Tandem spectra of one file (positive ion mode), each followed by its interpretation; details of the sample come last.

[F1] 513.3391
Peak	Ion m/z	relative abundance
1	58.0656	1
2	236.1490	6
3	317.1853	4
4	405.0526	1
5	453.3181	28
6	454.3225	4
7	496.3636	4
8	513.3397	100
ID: Not annotated. Retention time: 3.5 min.

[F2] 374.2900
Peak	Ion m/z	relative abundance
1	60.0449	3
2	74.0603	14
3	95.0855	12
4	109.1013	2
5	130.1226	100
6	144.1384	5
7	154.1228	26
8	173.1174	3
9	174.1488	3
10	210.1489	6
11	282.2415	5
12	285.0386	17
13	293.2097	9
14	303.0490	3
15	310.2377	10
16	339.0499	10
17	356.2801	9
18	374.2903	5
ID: Likely formula C20H39NO5 ([M+H]+, ion C20H40NO5+). Estimated probability 0.87. Retention time: 2.9 min.
Peak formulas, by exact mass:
  m/z 374.2903 precursor
  m/z 356.2801 C20H38NO4+ (H2O lost)
  m/z 310.2377 C18H32NO3+ (C2H8O2 lost)
  m/z 293.2097 C18H29O3+ (C2H11NO2 lost)
  m/z 282.2415 C17H32NO2+ (C3H8O3 lost)
  m/z 154.1228 C9H16NO+
  m/z 144.1384 C8H18NO+
  m/z 130.1226 C7H16NO+
  m/z 95.0855 C7H11+
  m/z 74.0603 C3H8NO+

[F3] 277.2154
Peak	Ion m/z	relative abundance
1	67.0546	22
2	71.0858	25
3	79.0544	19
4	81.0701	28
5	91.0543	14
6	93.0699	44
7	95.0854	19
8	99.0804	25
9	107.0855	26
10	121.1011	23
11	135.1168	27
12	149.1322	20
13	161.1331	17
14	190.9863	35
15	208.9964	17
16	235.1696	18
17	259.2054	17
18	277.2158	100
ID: Composition C18H29O2+; not identified further. Possibly formed in the source. Estimated probability 1.00. Retention time: 3.6 min.
Peak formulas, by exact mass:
  m/z 277.2158 precursor
  m/z 259.2054 C18H27O+ (H2O lost)
  m/z 235.1696 C15H23O2+ (C3H6 lost)
  m/z 161.1331 C12H17+
  m/z 149.1322 C11H17+
  m/z 135.1168 C10H15+
  m/z 121.1011 C9H13+
  m/z 107.0855 C8H11+
  m/z 99.0804 C6H11O+
  m/z 95.0854 C7H11+
  m/z 93.0699 C7H9+
  m/z 91.0543 C7H7+
  m/z 81.0701 C6H9+
  m/z 79.0544 C6H7+
  m/z 71.0858 C5H11+
  m/z 67.0546 C5H7+

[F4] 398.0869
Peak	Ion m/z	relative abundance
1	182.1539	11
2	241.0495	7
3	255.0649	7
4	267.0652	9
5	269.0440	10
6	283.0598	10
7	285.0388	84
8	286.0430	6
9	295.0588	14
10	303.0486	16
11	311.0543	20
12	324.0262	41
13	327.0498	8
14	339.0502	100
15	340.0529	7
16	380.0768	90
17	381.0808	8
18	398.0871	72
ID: Composition C20H16NO8+; not identified further. Estimated probability 0.95. Retention time: 3.0 min.
Peak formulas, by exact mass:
  m/z 398.0871 precursor
  m/z 380.0768 C20H14NO7+ (H2O lost)
  m/z 339.0502 C18H11O7+ (C2H5NO lost)
  m/z 327.0498 C17H11O7+ (C3H5NO lost)
  m/z 311.0543 C17H11O6+ (C3H5NO2 lost)
  m/z 303.0486 C15H11O7+ (C5H5NO lost)
  m/z 295.0588 C17H11O5+
  m/z 285.0388 C15H9O6+
  m/z 283.0598 C16H11O5+
  m/z 269.0440 C15H9O5+
  m/z 267.0652 C16H11O4+
  m/z 255.0649 C15H11O4+
  m/z 241.0495 C14H9O4+

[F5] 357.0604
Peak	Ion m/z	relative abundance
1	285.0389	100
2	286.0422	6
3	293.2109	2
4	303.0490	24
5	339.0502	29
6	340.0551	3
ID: Composition C18H13O8+; not identified further. Estimated probability 1.00. Retention time: 3.7 min.
Peak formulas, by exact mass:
  m/z 339.0502 C18H11O7+ (H2O lost)
  m/z 303.0490 C15H11O7+ (C3H2O lost)
  m/z 285.0389 C15H9O6+ (C3H4O2 lost)

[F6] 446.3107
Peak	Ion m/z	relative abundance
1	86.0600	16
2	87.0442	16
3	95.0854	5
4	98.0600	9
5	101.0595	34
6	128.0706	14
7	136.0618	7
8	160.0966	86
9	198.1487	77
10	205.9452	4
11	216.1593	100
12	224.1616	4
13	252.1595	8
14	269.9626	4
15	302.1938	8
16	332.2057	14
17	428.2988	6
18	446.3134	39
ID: Ion formula probably C23H44NO7+. Estimated probability 0.61. Retention time: 2.9 min.
Peak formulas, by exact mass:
  m/z 446.3134 precursor
  m/z 428.2988 C23H42NO6+ (H2O lost)
  m/z 332.2057 C16H30NO6+
  m/z 216.1593 C11H22NO3+
  m/z 198.1487 C11H20NO2+
  m/z 160.0966 C7H14NO3+
  m/z 128.0706 C6H10NO2+
  m/z 101.0595 C5H9O2+
  m/z 98.0600 C5H8NO+
  m/z 95.0854 C7H11+
  m/z 87.0442 C4H7O2+
  m/z 86.0600 C4H8NO+
Chance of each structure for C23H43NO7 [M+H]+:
  CCC1CCC(C)C(OC2C(C)CC(C)C(OC3OCC(C)(O)C(NC)C3O)C2O)O1: 11%
  CCCC=CCCCCCCCC(=O)OCC(O)COC(OCC[N+](C)(C)C)C(=O)[O-]: 6%
  something else: 83%

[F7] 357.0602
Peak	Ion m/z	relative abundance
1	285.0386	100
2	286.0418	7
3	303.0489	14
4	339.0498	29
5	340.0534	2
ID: Composition C18H13O8+; not identified further. Estimated probability 1.00. Retention time: 3.3 min.
Peak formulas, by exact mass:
  m/z 339.0498 C18H11O7+ (H2O lost)
  m/z 303.0489 C15H11O7+ (C3H2O lost)
  m/z 285.0386 C15H9O6+ (C3H4O2 lost)

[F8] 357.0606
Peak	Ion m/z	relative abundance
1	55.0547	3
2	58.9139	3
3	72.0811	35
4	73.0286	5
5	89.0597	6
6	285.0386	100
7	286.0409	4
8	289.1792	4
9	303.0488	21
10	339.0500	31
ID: Composition C18H13O8+; not identified further. Estimated probability 1.00. Retention time: 2.7 min.
Peak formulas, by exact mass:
  m/z 339.0500 C18H11O7+ (H2O lost)
  m/z 303.0488 C15H11O7+ (C3H2O lost)
  m/z 285.0386 C15H9O6+ (C3H4O2 lost)
  m/z 73.0286 C3H5O2+

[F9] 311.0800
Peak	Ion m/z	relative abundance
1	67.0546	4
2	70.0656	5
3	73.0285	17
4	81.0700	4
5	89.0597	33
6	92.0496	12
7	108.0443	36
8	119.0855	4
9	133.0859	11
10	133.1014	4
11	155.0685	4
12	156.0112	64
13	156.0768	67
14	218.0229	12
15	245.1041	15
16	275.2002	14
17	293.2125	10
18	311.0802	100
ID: Level 3: C12H14N4O4S | [M+H]+ | Sulfadimethoxine or isomer | COc1cc(NS(=O)(=O)c2ccc(N)cc2)nc(OC)n1 The isomer Sulfadoxine (COc1ncnc(NS(=O)(=O)c2ccc(N)cc2)c1OC) fits about as well. Belongs to Benzenoids / Benzene and substituted derivatives. Retention time: 2.8 min.
Peak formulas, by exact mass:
  m/z 311.0802 precursor
  m/z 245.1041 C12H13N4O2+ (H2O2S lost)
  m/z 218.0229 C6H8N3O4S+ (C6H7N lost)
  m/z 156.0768 C6H10N3O2+
  m/z 156.0112 C6H6NO2S+
  m/z 108.0443 C6H6NO+
  m/z 92.0496 C6H6N+

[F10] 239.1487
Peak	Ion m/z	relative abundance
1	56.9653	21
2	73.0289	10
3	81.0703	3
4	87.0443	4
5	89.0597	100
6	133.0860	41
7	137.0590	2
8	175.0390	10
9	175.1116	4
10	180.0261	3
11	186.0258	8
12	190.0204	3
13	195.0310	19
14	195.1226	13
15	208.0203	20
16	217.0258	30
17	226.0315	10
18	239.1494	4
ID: Likely formula C10H22O6 ([M+H]+, ion C10H23O6+). Estimated probability 0.91. Retention time: 2.8 min.
Peak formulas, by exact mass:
  m/z 239.1494 precursor
  m/z 195.1226 C8H19O5+ (C2H4O lost)
  m/z 133.0860 C6H13O3+
  m/z 89.0597 C4H9O2+
  m/z 73.0289 C3H5O2+
Chance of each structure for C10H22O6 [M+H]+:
  pentaethylene glycol, OCCOCCOCCOCCOCCO: 43%
  something else: 57%

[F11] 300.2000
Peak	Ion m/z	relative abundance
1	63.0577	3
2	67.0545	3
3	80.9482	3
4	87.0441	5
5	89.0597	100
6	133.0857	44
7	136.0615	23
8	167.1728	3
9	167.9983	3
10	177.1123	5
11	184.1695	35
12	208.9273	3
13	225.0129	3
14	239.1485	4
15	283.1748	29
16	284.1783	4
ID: Composition C12H30NO7+; not identified further. Likely class: Organooxygen compounds. Estimated probability 0.94. Retention time: 2.1 min.
Peak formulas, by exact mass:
  m/z 283.1748 C12H27O7+ (NH3 lost)
  m/z 184.1695 C11H22NO+
  m/z 133.0857 C6H13O3+
  m/z 89.0597 C4H9O2+
  m/z 87.0441 C4H7O2+

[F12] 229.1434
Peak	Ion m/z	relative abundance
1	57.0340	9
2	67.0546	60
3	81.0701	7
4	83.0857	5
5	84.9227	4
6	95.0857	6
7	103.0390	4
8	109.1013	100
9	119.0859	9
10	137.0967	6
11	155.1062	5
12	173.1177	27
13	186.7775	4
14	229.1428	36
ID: Composition C12H21O4+; not identified further. Estimated probability 0.99. Retention time: 2.9 min.
Peak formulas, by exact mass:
  m/z 229.1428 precursor
  m/z 173.1177 C9H17O3+ (C3H4O lost)
  m/z 155.1062 C9H15O2+ (C3H6O2 lost)
  m/z 137.0967 C9H13O+ (C3H8O3 lost)
  m/z 119.0859 C9H11+
  m/z 109.1013 C8H13+
  m/z 103.0390 C4H7O3+
  m/z 95.0857 C7H11+
  m/z 83.0857 C6H11+
  m/z 81.0701 C6H9+
  m/z 67.0546 C5H7+
  m/z 57.0340 C3H5O+

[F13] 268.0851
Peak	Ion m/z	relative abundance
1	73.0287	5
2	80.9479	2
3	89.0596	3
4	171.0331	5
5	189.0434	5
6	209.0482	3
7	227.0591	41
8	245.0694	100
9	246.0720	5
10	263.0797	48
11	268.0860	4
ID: No annotation. Retention time: 2.4 min.

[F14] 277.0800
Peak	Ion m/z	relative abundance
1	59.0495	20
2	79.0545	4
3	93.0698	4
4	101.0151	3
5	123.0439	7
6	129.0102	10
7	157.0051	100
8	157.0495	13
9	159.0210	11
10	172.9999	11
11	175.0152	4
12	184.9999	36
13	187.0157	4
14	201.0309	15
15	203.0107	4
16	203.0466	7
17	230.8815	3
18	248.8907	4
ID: Unknown. Retention time: 2.9 min.

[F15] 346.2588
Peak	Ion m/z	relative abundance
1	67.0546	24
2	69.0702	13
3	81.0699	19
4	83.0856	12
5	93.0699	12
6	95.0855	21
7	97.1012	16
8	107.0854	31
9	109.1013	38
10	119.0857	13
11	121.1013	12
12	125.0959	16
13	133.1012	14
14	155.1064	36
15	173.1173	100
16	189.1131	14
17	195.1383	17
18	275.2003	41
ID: Likely formula C18H32O5 ([M+NH4]+, ion C18H36NO5+). Likely class: Fatty Acyls. Estimated probability 0.99. Retention time: 2.9 min.
Peak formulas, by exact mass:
  m/z 275.2003 C18H27O2+ (H9NO3 lost)
  m/z 189.1131 C9H17O4+
  m/z 173.1173 C9H17O3+
  m/z 155.1064 C9H15O2+
  m/z 133.1012 C10H13+
  m/z 125.0959 C8H13O+
  m/z 121.1013 C9H13+
  m/z 119.0857 C9H11+
  m/z 109.1013 C8H13+
  m/z 107.0854 C8H11+
  m/z 97.1012 C7H13+
  m/z 95.0855 C7H11+
  m/z 93.0699 C7H9+
  m/z 83.0856 C6H11+
  m/z 81.0699 C6H9+
  m/z 69.0702 C5H9+
  m/z 67.0546 C5H7+

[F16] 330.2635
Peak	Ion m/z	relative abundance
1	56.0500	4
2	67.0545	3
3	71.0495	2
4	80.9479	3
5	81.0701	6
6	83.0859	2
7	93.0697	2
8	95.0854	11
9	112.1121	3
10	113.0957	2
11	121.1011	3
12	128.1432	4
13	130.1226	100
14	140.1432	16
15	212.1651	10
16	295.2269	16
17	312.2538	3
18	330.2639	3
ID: Composition C18H36NO4+; not identified further. Estimated probability 0.99. Retention time: 2.8 min.
Peak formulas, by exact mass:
  m/z 330.2639 precursor
  m/z 295.2269 C18H31O3+ (H2O + NH3 lost)
  m/z 212.1651 C12H22NO2+
  m/z 140.1432 C9H18N+
  m/z 130.1226 C7H16NO+
  m/z 95.0854 C7H11+
  m/z 81.0701 C6H9+

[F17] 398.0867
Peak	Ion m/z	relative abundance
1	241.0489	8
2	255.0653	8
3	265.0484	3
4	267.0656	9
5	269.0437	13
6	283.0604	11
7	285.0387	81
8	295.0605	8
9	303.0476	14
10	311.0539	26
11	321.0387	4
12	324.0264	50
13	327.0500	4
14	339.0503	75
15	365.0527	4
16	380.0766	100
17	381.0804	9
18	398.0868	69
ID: Composition C20H16NO8+; not identified further. Estimated probability 0.95. Retention time: 3.5 min.
Peak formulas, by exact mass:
  m/z 398.0868 precursor
  m/z 380.0766 C20H14NO7+ (H2O lost)
  m/z 339.0503 C18H11O7+ (C2H5NO lost)
  m/z 327.0500 C17H11O7+ (C3H5NO lost)
  m/z 311.0539 C17H11O6+ (C3H5NO2 lost)
  m/z 295.0605 C17H11O5+
  m/z 285.0387 C15H9O6+
  m/z 283.0604 C16H11O5+
  m/z 269.0437 C15H9O5+
  m/z 267.0656 C16H11O4+
  m/z 255.0653 C15H11O4+
  m/z 241.0489 C14H9O4+

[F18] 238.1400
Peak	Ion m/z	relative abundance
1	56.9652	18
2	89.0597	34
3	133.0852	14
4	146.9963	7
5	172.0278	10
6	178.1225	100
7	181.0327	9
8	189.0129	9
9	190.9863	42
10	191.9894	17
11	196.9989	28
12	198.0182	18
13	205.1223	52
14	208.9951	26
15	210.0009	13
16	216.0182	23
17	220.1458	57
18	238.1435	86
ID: Unassigned. Retention time: 3.3 min.

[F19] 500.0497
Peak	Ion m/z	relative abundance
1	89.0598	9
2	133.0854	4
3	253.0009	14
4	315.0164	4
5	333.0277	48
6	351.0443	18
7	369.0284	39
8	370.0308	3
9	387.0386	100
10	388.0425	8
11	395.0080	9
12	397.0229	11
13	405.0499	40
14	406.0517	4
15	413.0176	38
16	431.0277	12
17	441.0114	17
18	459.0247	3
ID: Unknown. Retention time: 3.0 min.

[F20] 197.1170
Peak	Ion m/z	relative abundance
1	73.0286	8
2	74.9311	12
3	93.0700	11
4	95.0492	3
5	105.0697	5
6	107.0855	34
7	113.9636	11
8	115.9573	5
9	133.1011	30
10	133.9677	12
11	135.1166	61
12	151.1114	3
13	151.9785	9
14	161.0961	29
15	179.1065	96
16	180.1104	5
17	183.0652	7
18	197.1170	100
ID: Loliolide, C11H16O3, [M+H]+, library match (level 2). SMILES CC12CC(O)CC(C)(C)C1=CC(=O)O2. Class: Organoheterocyclic compounds > Benzofurans. Retention time: 2.2 min.
Peak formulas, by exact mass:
  m/z 197.1170 precursor
  m/z 179.1065 C11H15O2+ (H2O lost)
  m/z 161.0961 C11H13O+ (2 H2O lost)
  m/z 151.1114 C10H15O+ (CH2O2 lost)
  m/z 135.1166 C10H15+ (CH2O3 lost)
  m/z 133.1011 C10H13+ (CH2O2 + H2O lost)
  m/z 107.0855 C8H11+ (C3H6O3 lost)
  m/z 105.0697 C8H9+ (C3H8O3 lost)
  m/z 95.0492 C6H7O+
  m/z 93.0700 C7H9+

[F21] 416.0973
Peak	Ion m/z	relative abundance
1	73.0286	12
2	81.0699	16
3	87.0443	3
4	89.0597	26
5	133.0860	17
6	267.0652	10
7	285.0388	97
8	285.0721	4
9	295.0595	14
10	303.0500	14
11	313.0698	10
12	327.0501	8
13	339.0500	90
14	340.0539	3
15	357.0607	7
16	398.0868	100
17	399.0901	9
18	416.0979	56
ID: Likely formula C20H17NO9 ([M+H]+, ion C20H18NO9+). Estimated probability 0.90. Retention time: 2.7 min.
Peak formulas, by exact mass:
  m/z 416.0979 precursor
  m/z 398.0868 C20H16NO8+ (H2O lost)
  m/z 357.0607 C18H13O8+ (C2H5NO lost)
  m/z 339.0500 C18H11O7+ (C2H7NO2 lost)
  m/z 327.0501 C17H11O7+ (C3H7NO2 lost)
  m/z 313.0698 C17H13O6+
  m/z 303.0500 C15H11O7+
  m/z 295.0595 C17H11O5+
  m/z 285.0388 C15H9O6+
  m/z 267.0652 C16H11O4+
  m/z 89.0597 C4H9O2+
  m/z 81.0699 C6H9+
  m/z 73.0286 C3H5O2+
Chance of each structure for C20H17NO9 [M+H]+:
  CC(=O)NCc1c(O)c(C(=O)O)c(C)c2c1OC(=O)c1c(C)cc(O)c(C=O)c1O2 (in silico): 16%
  something else: 84%

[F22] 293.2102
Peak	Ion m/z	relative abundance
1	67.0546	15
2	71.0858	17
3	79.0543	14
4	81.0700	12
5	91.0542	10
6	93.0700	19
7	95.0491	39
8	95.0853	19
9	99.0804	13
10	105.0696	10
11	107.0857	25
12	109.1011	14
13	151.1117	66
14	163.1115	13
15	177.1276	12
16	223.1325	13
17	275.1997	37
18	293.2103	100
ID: Composition C18H29O3+; not identified further. Likely class: Fatty Acyls. Estimated probability 1.00. Retention time: 3.3 min.
Peak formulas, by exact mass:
  m/z 293.2103 precursor
  m/z 275.1997 C18H27O2+ (H2O lost)
  m/z 223.1325 C13H19O3+ (C5H10 lost)
  m/z 177.1276 C12H17O+
  m/z 163.1115 C11H15O+
  m/z 151.1117 C10H15O+
  m/z 109.1011 C8H13+
  m/z 107.0857 C8H11+
  m/z 105.0696 C8H9+
  m/z 99.0804 C6H11O+
  m/z 95.0853 C7H11+
  m/z 95.0491 C6H7O+
  m/z 93.0700 C7H9+
  m/z 91.0542 C7H7+
  m/z 81.0700 C6H9+
  m/z 79.0543 C6H7+
  m/z 71.0858 C5H11+
  m/z 67.0546 C5H7+

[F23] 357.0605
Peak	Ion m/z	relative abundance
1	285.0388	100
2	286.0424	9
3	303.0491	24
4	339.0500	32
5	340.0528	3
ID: Composition C18H13O8+; not identified further. Estimated probability 1.00. Retention time: 3.0 min.
Peak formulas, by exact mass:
  m/z 339.0500 C18H11O7+ (H2O lost)
  m/z 303.0491 C15H11O7+ (C3H2O lost)
  m/z 285.0388 C15H9O6+ (C3H4O2 lost)

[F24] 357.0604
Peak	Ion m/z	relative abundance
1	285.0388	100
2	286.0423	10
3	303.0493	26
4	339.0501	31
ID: Composition C18H13O8+; not identified further. Estimated probability 1.00. Retention time: 3.2 min.
Peak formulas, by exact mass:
  m/z 339.0501 C18H11O7+ (H2O lost)
  m/z 303.0493 C15H11O7+ (C3H2O lost)
  m/z 285.0388 C15H9O6+ (C3H4O2 lost)

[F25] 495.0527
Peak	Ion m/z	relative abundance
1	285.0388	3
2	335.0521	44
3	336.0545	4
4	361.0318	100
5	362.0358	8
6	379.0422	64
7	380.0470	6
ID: Best structure, with high confidence: Fumarprotocetraric Acid, Cc1cc(O)c(C=O)c2c1C(=O)Oc1c(COC(=O)C=CC(=O)O)c(O)c(C(=O)O)c(C)c1O2 (C22H16O12, [M+Na]+). Likely class: Depsides and depsidones. Estimated probability 0.93. Retention time: 3.3 min.
Peak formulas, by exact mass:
  m/z 379.0422 C18H12NaO8+
  m/z 361.0318 C18H10NaO7+
  m/z 335.0521 C17H12NaO6+
Chance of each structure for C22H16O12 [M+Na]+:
  Fumarprotocetraric Acid, Cc1cc(O)c(C=O)c2c1C(=O)Oc1c(COC(=O)C=CC(=O)O)c(O)c(C(=O)O)c(C)c1O2: 93%
  Cc1cc(O)c(C=O)c2c1C(=O)Oc1c(CC(=O)OC=CC(=O)O)c(O)c(C(=O)O)c(C)c1O2: 5%
  something else: 2%

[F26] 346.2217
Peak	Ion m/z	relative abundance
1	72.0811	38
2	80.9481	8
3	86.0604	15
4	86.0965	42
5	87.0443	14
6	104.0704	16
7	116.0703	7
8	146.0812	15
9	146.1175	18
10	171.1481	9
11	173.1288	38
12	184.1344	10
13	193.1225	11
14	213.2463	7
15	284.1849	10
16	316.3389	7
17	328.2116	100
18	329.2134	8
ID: Ion formula probably C17H32NO6+. Estimated probability 0.80. Retention time: 2.3 min.
Peak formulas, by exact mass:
  m/z 328.2116 C17H30NO5+ (H2O lost)
  m/z 284.1849 C15H26NO4+ (C2H6O2 lost)
  m/z 146.1175 C7H16NO2+
  m/z 146.0812 C6H12NO3+
  m/z 116.0703 C5H10NO2+
  m/z 104.0704 C4H10NO2+
  m/z 87.0443 C4H7O2+
  m/z 86.0965 C5H12N+
  m/z 86.0604 C4H8NO+
  m/z 72.0811 C4H10N+

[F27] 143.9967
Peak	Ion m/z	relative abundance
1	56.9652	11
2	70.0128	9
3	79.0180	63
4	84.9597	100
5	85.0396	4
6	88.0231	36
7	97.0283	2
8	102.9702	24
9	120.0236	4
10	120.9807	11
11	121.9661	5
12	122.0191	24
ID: Unknown. Retention time: 2.1 min.

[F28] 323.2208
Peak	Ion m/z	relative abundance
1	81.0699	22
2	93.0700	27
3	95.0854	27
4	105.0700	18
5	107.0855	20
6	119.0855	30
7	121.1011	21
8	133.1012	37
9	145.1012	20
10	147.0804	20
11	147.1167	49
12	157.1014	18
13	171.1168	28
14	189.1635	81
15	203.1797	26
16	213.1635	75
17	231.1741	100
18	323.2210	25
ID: Composition C19H31O4+; not identified further. Estimated probability 1.00. Retention time: 3.6 min.
Peak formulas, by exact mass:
  m/z 323.2210 precursor
  m/z 231.1741 C16H23O+ (C3H8O3 lost)
  m/z 213.1635 C16H21+
  m/z 203.1797 C15H23+
  m/z 189.1635 C14H21+
  m/z 171.1168 C13H15+
  m/z 157.1014 C12H13+
  m/z 147.1167 C11H15+
  m/z 147.0804 C10H11O+
  m/z 145.1012 C11H13+
  m/z 133.1012 C10H13+
  m/z 121.1011 C9H13+
  m/z 119.0855 C9H11+
  m/z 107.0855 C8H11+
  m/z 105.0700 C8H9+
  m/z 95.0854 C7H11+
  m/z 93.0700 C7H9+
  m/z 81.0699 C6H9+

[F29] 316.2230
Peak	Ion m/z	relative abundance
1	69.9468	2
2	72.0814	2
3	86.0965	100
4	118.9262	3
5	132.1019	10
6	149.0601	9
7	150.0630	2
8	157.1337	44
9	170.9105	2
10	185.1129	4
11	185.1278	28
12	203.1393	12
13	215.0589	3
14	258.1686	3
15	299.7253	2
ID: Likely formula C15H29N3O4 ([M+H]+, ion C15H30N3O4+). Estimated probability 0.99. Retention time: 1.9 min.
Peak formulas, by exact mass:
  m/z 203.1393 C9H19N2O3+
  m/z 185.1278 C9H17N2O2+
  m/z 157.1337 C8H17N2O+
  m/z 149.0601 C9H9O2+
  m/z 132.1019 C6H14NO2+
  m/z 86.0965 C5H12N+
Chance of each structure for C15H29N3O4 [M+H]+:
  Leu-Ala-Leu, CC(C)CC(N)C(=O)NC(C)C(=O)NC(CC(C)C)C(=O)O: 13%
  something else: 87%

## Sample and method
Source given for the study: environmental samples
Acquired on: Q Exactive
Preparation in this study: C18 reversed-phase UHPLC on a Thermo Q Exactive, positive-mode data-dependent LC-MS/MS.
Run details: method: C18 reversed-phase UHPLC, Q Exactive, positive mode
Project: EMP 500 Metabolomics
